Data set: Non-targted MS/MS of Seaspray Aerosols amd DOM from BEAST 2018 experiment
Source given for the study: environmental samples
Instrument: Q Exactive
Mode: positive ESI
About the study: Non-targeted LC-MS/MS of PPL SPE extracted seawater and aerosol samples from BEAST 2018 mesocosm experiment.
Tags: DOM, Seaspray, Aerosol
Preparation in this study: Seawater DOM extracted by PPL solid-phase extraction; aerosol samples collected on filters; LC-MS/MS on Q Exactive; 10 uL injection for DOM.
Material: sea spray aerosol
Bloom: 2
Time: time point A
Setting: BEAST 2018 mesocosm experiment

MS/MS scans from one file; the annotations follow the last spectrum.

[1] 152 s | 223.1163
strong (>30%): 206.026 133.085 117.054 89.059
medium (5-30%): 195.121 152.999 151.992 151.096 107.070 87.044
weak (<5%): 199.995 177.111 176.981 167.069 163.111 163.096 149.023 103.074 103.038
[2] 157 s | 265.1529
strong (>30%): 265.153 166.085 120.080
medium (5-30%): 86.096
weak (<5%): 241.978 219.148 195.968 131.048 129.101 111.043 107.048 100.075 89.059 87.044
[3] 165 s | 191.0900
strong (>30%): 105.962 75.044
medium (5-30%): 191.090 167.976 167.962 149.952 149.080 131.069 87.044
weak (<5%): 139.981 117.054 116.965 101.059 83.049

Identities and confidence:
1 (223.1163): Ion C9H19O6+, likely [M+H]+ of C9H18O6; structure open.
Peak formulas, by exact mass: 195.121 C8H19O5+ loss of CO | 177.111 C8H17O4+ loss of CH2O2 | 151.096 C6H15O4+ loss of C3H4O2 | 133.085 C6H13O3+ loss of C3H6O3 | 117.054 C5H9O3+ loss of C4H10O3 | 107.070 C4H11O3+ loss of C5H8O3 | 103.038 C4H7O3+ loss of C5H12O3 | 89.059 C4H9O2+ loss of C5H10O4 | 87.044 C4H7O2+ loss of C5H12O4
Candidates for C9H18O6 [M+H]+, with the chance of each: 0.20 2-[2-[2-(2-hydroxyethoxy)ethoxy]ethoxy]ethyl formate, O=COCCOCCOCCOCCO | 0.80 not listed
2 (265.1529): Ion formula C14H21N2O3+; adduct and structure open. Class: Carboxylic acids and derivatives.
Peak formulas, by exact mass: 265.153 C14H21N2O3+ precursor | 166.085 C9H12NO2+ loss of C5H9NO | 120.080 C8H10N+ loss of C6H11NO3 | 86.096 C5H12N+ loss of C9H9NO3
3 (191.0900): Ion formula C8H15O5+; adduct and structure open. Possibly formed in the source.
Peak formulas, by exact mass: 191.090 C8H15O5+ precursor | 149.080 C6H13O4+ loss of C2H2O | 131.069 C6H11O3+ loss of C2H4O2 | 87.044 C4H7O2+ loss of C4H8O3 | 75.044 C3H7O2+ loss of C5H8O3
